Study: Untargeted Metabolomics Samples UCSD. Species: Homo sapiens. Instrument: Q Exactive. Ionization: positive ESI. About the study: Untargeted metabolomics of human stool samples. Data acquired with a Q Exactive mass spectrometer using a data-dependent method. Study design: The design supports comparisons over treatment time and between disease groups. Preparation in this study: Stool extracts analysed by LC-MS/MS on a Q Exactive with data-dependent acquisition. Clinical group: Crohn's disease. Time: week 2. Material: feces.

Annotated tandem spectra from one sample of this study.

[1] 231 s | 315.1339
    MZ=81.070|INT=1277 "C6H9+"
    MZ=85.028|INT=416 "C4H5O2+"
    MZ=85.065|INT=1708 "C5H9O+"
    MZ=109.065|INT=715 "C7H9O+"
    MZ=114.128|INT=3962
    MZ=115.131|INT=522
    MZ=127.076|INT=1085 "C7H11O2+"
    MZ=148.076|INT=389 "C9H10NO+"
    MZ=161.071|INT=1935 "C9H9N2O+"
    MZ=162.055|INT=352 "C9H8NO2+"
    MZ=174.092|INT=403 "C11H12NO+"
    MZ=204.102|INT=1326 "C12H14NO2+"
    MZ=215.118|INT=317 "C13H15N2O+"
    MZ=227.118|INT=2229 "C14H15N2O+ loss of C3H4O3"
    MZ=241.133|INT=404 "C15H17N2O+ loss of C2H2O3"
    MZ=242.105|INT=385
    MZ=243.113|INT=6108 "C14H15N2O2+ loss of C3H4O2"
    MZ=244.116|INT=832
    MZ=246.112|INT=1605 "C14H16NO3+ loss of C3H3NO"
    MZ=253.134|INT=312 "C16H17N2O+ loss of CH2O3"
    MZ=255.113|INT=1473 "C15H15N2O2+ loss of C2H4O2"
    MZ=269.128|INT=2401 "C16H17N2O2+ loss of CH2O2"
    MZ=270.132|INT=393
    MZ=287.139|INT=2722 "C16H19N2O3+ loss of CO"
    MZ=288.142|INT=408
    MZ=297.123|INT=2766 "C17H17N2O3+ loss of H2O"
    MZ=298.127|INT=489
    MZ=315.134|INT=10000 "precursor"
-> C17H19N2O4+; most likely C17H18N2O4 as [M+H]+. No structure assigned. Confidence 0.84.

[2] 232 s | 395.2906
    MZ=58.066|INT=414 "C3H8N+"
    MZ=67.055|INT=834 "C5H7+"
    MZ=69.070|INT=394
    MZ=70.065|INT=10000 "C4H8N+"
    MZ=71.069|INT=395
    MZ=72.081|INT=490 "C4H10N+"
    MZ=81.070|INT=884 "C6H9+"
    MZ=87.092|INT=4048 "C4H11N2+"
    MZ=88.076|INT=1281 "C4H10NO+"
    MZ=91.892|INT=408
    MZ=95.086|INT=577 "C7H11+"
    MZ=109.101|INT=460 "C8H13+"
    MZ=119.086|INT=390
    MZ=145.101|INT=367
    MZ=147.081|INT=632 "C10H11O+"
    MZ=151.076|INT=381
    MZ=163.076|INT=580 "C10H11O2+"
    MZ=180.102|INT=375
    MZ=197.081|INT=568 "C10H13O4+"
    MZ=245.190|INT=1066 "C17H25O+"
    MZ=273.185|INT=704
    MZ=330.243|INT=2195 "C21H32NO2+ loss of CH7NO2"
    MZ=359.269|INT=3423 "C22H35N2O2+ loss of 2 H2O"
    MZ=360.254|INT=616 "C22H34NO3+ loss of H2O + NH3"
    MZ=360.273|INT=740
    MZ=377.280|INT=4404 "C22H37N2O3+ loss of H2O"
    MZ=378.284|INT=1077
    MZ=395.290|INT=2639 "precursor"
-> C22H39N2O4+; most likely C22H38N2O4 as [M+H]+. No structure assigned. Confidence 0.83.

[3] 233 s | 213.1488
    MZ=67.055|INT=6470 "C5H7+"
    MZ=69.070|INT=3428 "C5H9+"
    MZ=73.040|INT=3474
    MZ=79.054|INT=1906 "C6H7+"
    MZ=81.070|INT=10000 "C6H9+"
    MZ=83.086|INT=4019 "C6H11+"
    MZ=88.076|INT=2437
    MZ=91.054|INT=2756 "C7H7+"
    MZ=91.892|INT=2305
    MZ=93.070|INT=6484 "C7H9+"
    MZ=95.086|INT=6572 "C7H11+"
    MZ=97.065|INT=2759 "C6H9O+"
    MZ=97.101|INT=1663 "C7H13+"
    MZ=105.070|INT=1444 "C8H9+"
    MZ=107.086|INT=4207 "C8H11+"
    MZ=109.101|INT=1647 "C8H13+"
    MZ=111.081|INT=1396 "C7H11O+"
    MZ=121.101|INT=2761 "C9H13+ loss of C3H8O3"
    MZ=123.117|INT=1255 "C9H15+ loss of C3H6O3"
    MZ=133.102|INT=2228 "C10H13+ loss of C2H8O3"
    MZ=135.117|INT=2932 "C10H15+ loss of C2H6O3"
    MZ=149.133|INT=4783 "C11H17+ loss of CH2O2 + H2O"
    MZ=159.117|INT=2979 "C12H15+ loss of 3 H2O"
    MZ=161.133|INT=3020
    MZ=170.191|INT=1920
    MZ=177.128|INT=1525 "C12H17O+ loss of 2 H2O"
    MZ=179.143|INT=1693
    MZ=195.138|INT=1462 "C12H19O2+ loss of H2O"
-> Ion formula C12H21O3+; adduct and structure open. Confidence 1.00.

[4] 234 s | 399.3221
    MZ=57.070|INT=759 "C4H9+"
    MZ=58.066|INT=1700 "C3H8N+"
    MZ=67.055|INT=1044 "C5H7+"
    MZ=69.070|INT=1538 "C5H9+"
    MZ=70.065|INT=10000 "C4H8N+"
    MZ=71.086|INT=947 "C5H11+"
    MZ=81.070|INT=2563 "C6H9+"
    MZ=83.086|INT=931 "C6H11+"
    MZ=88.076|INT=1267 "C4H10NO+"
    MZ=93.070|INT=1221 "C7H9+"
    MZ=95.086|INT=2651 "C7H11+"
    MZ=105.070|INT=745 "C8H9+"
    MZ=107.086|INT=1525 "C8H11+"
    MZ=109.101|INT=1105 "C8H13+"
    MZ=119.086|INT=1161 "C9H11+"
    MZ=121.101|INT=1820 "C9H13+"
    MZ=129.055|INT=837 "C6H9O3+"
    MZ=132.012|INT=1178
    MZ=133.101|INT=1213 "C10H13+"
    MZ=161.132|INT=983 "C12H17+"
    MZ=199.149|INT=862 "C15H19+"
    MZ=270.152|INT=2773
    MZ=316.263|INT=1664 "C21H34NO+ loss of CH9NO3"
    MZ=320.109|INT=779
    MZ=334.275|INT=1798 "C21H36NO2+ loss of CH7NO2"
    MZ=363.301|INT=7173 "C22H39N2O2+ loss of 2 H2O"
    MZ=364.304|INT=1561
    MZ=381.311|INT=3286 "C22H41N2O3+ loss of H2O"
-> Ion formula C22H43N2O4+; adduct and structure open. Confidence 0.99.

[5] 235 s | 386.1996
    MZ=67.055|INT=754 "C5H7+"
    MZ=69.070|INT=2025 "C5H9+"
    MZ=70.065|INT=536 "C4H8N+"
    MZ=81.070|INT=836 "C6H9+"
    MZ=85.029|INT=485 "C4H5O2+"
    MZ=88.039|INT=967 "C3H6NO2+"
    MZ=91.054|INT=601 "C7H7+"
    MZ=91.891|INT=509
    MZ=93.070|INT=533 "C7H9+"
    MZ=95.086|INT=724 "C7H11+"
    MZ=97.011|INT=663 "C5H5S+"
    MZ=105.070|INT=608 "C8H9+"
    MZ=107.086|INT=502 "C8H11+"
    MZ=114.055|INT=2595 "C5H8NO2+"
    MZ=121.101|INT=518 "C9H13+"
    MZ=123.026|INT=589 "C7H7S+"
    MZ=140.034|INT=546 "C6H6NO3+"
    MZ=140.144|INT=1967 "C9H18N+"
    MZ=142.050|INT=1499 "C6H8NO3+"
    MZ=158.045|INT=477 "C6H8NO4+"
    MZ=160.061|INT=5576 "C6H10NO4+"
    MZ=161.064|INT=497
    MZ=186.149|INT=10000 "C10H20NO2+"
    MZ=187.153|INT=972
    MZ=262.163|INT=570 "C16H24NS+"
    MZ=308.168|INT=2064 "C17H26NO2S+ loss of C2H6O3"
    MZ=322.184|INT=1489 "C18H28NO2S+ loss of CH2O2 + H2O"
    MZ=368.189|INT=906 "C19H30NO4S+ loss of H2O"
-> Tentative composition C19H32NO5S+. Confidence 0.81.

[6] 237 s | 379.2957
    MZ=67.055|INT=1980 "C5H7+"
    MZ=69.070|INT=707 "C5H9+"
    MZ=72.081|INT=8550 "C4H10N+"
    MZ=79.054|INT=630 "C6H7+"
    MZ=81.070|INT=1848 "C6H9+"
    MZ=93.070|INT=743 "C7H9+"
    MZ=95.086|INT=1509 "C7H11+"
    MZ=97.065|INT=622 "C6H9O+"
    MZ=107.086|INT=754 "C8H11+"
    MZ=109.101|INT=1014 "C8H13+"
    MZ=113.060|INT=580 "C6H9O2+"
    MZ=121.101|INT=562 "C9H13+"
    MZ=123.117|INT=541 "C9H15+"
    MZ=147.081|INT=703 "C10H11O+"
    MZ=151.075|INT=687 "C9H11O2+"
    MZ=163.076|INT=656 "C10H11O2+"
    MZ=175.075|INT=665 "C11H11O2+"
    MZ=227.179|INT=789
    MZ=245.190|INT=1350 "C17H25O+"
    MZ=255.174|INT=754
    MZ=273.185|INT=1042
    MZ=290.211|INT=894 "C18H28NO2+ loss of C4H11NO"
    MZ=344.258|INT=3750 "C22H34NO2+ loss of H2O + NH3"
    MZ=345.261|INT=801
    MZ=361.285|INT=7847 "C22H37N2O2+ loss of H2O"
    MZ=362.269|INT=1220 "C22H36NO3+ loss of NH3"
    MZ=362.288|INT=1827
    MZ=379.296|INT=10000 "precursor"
-> C22H39N2O3+; most likely C22H38N2O3 as [M+H]+. No structure assigned. Confidence 0.82.

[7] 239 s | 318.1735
    MZ=55.055|INT=569 "C4H7+"
    MZ=57.070|INT=480 "C4H9+"
    MZ=69.070|INT=761 "C5H9+"
    MZ=74.006|INT=472 "C2H4NS+"
    MZ=81.070|INT=1213 "C6H9+"
    MZ=83.086|INT=1364 "C6H11+"
    MZ=93.070|INT=422 "C7H9+"
    MZ=95.086|INT=1165 "C7H11+"
    MZ=97.065|INT=674 "C6H9O+"
    MZ=97.101|INT=1030 "C7H13+"
    MZ=107.086|INT=1130 "C8H11+"
    MZ=109.101|INT=423 "C8H13+"
    MZ=111.081|INT=451 "C7H11O+"
    MZ=121.101|INT=972 "C9H13+"
    MZ=125.096|INT=421 "C8H13O+"
    MZ=163.075|INT=439 "C10H11O2+"
    MZ=163.148|INT=4319 "C12H19+"
    MZ=171.121|INT=985 "C10H19S+"
    MZ=181.159|INT=3206 "C12H21O+"
    MZ=199.170|INT=1361 "C12H23O2+"
    MZ=212.147|INT=3203 "C12H22NS+"
    MZ=213.150|INT=508
    MZ=258.152|INT=10000 "C13H24NO2S+ loss of C2H4O2"
    MZ=259.156|INT=1497
    MZ=272.168|INT=2986 "C14H26NO2S+ loss of CH2O2"
    MZ=273.171|INT=427
    MZ=303.162|INT=2477
    MZ=318.173|INT=3938 "precursor"
-> Ion formula C15H28NO4S+; adduct and structure open. Confidence 0.98.

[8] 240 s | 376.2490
    MZ=67.055|INT=501 "C5H7+"
    MZ=81.070|INT=659 "C6H9+"
    MZ=83.086|INT=337 "C6H11+"
    MZ=91.054|INT=374 "C7H7+"
    MZ=95.085|INT=577 "C7H11+"
    MZ=97.065|INT=496 "C6H9O+"
    MZ=99.044|INT=429 "C5H7O2+"
    MZ=107.086|INT=396 "C8H11+"
    MZ=109.101|INT=457 "C8H13+"
    MZ=121.101|INT=418 "C9H13+"
    MZ=133.990|INT=341
    MZ=192.102|INT=429 "C11H14NO2+"
    MZ=202.087|INT=517 "C12H12NO2+"
    MZ=234.112|INT=612 "C13H16NO3+"
    MZ=261.186|INT=403 "C17H25O2+"
    MZ=270.221|INT=499 "C19H28N+"
    MZ=298.217|INT=1725 "C20H28NO+ loss of C2H6O3"
    MZ=299.221|INT=588
    MZ=308.201|INT=386 "C21H26NO+ loss of CH8O3"
    MZ=314.001|INT=350
    MZ=326.211|INT=401
    MZ=345.012|INT=371
    MZ=356.953|INT=381
    MZ=357.055|INT=339
    MZ=358.238|INT=1130 "C22H32NO3+ loss of H2O"
    MZ=359.242|INT=461
    MZ=362.913|INT=355
    MZ=376.248|INT=10000 "precursor"
-> Tentative composition C22H34NO4+. Confidence 0.84.

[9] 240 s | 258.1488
    MZ=55.055|INT=428 "C4H7+"
    MZ=69.070|INT=726 "C5H9+"
    MZ=81.070|INT=543 "C6H9+"
    MZ=84.081|INT=377
    MZ=86.097|INT=715 "C5H12N+"
    MZ=91.893|INT=757
    MZ=95.086|INT=634 "C7H11+"
    MZ=97.065|INT=528 "C6H9O+"
    MZ=105.070|INT=472 "C8H9+"
    MZ=107.049|INT=836 "C7H7O+"
    MZ=112.076|INT=806 "C6H10NO+"
    MZ=152.107|INT=818 "C9H14NO+"
    MZ=173.060|INT=10000 "C11H9O2+ loss of C5H11N"
    MZ=174.063|INT=856
    MZ=181.159|INT=754
    MZ=223.170|INT=625
    MZ=258.149|INT=8701 "precursor"
-> Ion formula C16H20NO2+; adduct and structure open. Likely class: Piperidines. Confidence 1.00.

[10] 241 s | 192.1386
    MZ=59.050|INT=210
    MZ=72.045|INT=267
    MZ=82.014|INT=220
    MZ=100.024|INT=289
    MZ=100.076|INT=692 "C5H10NO+ loss of C7H8"
    MZ=107.960|INT=1265
    MZ=110.009|INT=751
    MZ=119.049|INT=10000 "C8H7O+ loss of C4H11N"
    MZ=120.053|INT=874
    MZ=128.019|INT=2583
    MZ=129.020|INT=299
    MZ=130.017|INT=224
    MZ=135.044|INT=269
    MZ=146.030|INT=246
    MZ=151.950|INT=350
    MZ=192.139|INT=8501 "precursor"
-> Ion formula C12H18NO+; adduct and structure open. Likely class: Benzene and substituted derivatives. Confidence 1.00.

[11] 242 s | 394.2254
    MZ=55.055|INT=1765 "C4H7+"
    MZ=67.055|INT=7544 "C5H7+"
    MZ=69.070|INT=1829 "C5H9+"
    MZ=79.054|INT=1827 "C6H7+"
    MZ=81.070|INT=10000 "C6H9+"
    MZ=83.086|INT=1401 "C6H11+"
    MZ=93.070|INT=4231 "C7H9+"
    MZ=95.086|INT=9629 "C7H11+"
    MZ=97.065|INT=1489 "C6H9O+"
    MZ=105.070|INT=1541 "C8H9+"
    MZ=107.086|INT=2751 "C8H11+"
    MZ=109.101|INT=5283 "C8H13+"
    MZ=121.101|INT=3396 "C9H13+"
    MZ=133.101|INT=2610 "C10H13+"
    MZ=135.117|INT=2803 "C10H15+"
    MZ=137.096|INT=1401 "C9H13O+"
    MZ=137.133|INT=2148 "C10H17+"
    MZ=147.117|INT=3127 "C11H15+"
    MZ=149.132|INT=3286 "C11H17+"
    MZ=159.117|INT=1600 "C12H15+"
    MZ=161.132|INT=1909 "C12H17+"
    MZ=162.112|INT=1440 "C7H16NO3+"
    MZ=165.127|INT=1445 "C11H17O+"
    MZ=173.133|INT=1412 "C13H17+"
    MZ=277.216|INT=8604
    MZ=278.220|INT=1566
    MZ=279.232|INT=4829
    MZ=359.189|INT=6357 "C18H31O5S+ loss of H2O + NH3"
-> C18H36NO6S+; most likely C18H32O6S as [M+NH4]+. No structure assigned. Likely class: Fatty Acyls. Confidence 0.90.

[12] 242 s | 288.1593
    MZ=69.070|INT=349
    MZ=84.081|INT=329
    MZ=86.096|INT=388
    MZ=112.076|INT=643 "C6H10NO+"
    MZ=137.060|INT=2020 "C8H9O2+"
    MZ=143.049|INT=326
    MZ=152.107|INT=244
    MZ=160.052|INT=230
    MZ=171.044|INT=389
    MZ=175.076|INT=374
    MZ=203.071|INT=10000 "C12H11O3+ loss of C5H11N"
    MZ=204.074|INT=1316
    MZ=288.159|INT=5513 "precursor"
-> Ion formula C17H22NO3+; adduct and structure open. Likely class: Phenols. Confidence 1.00.
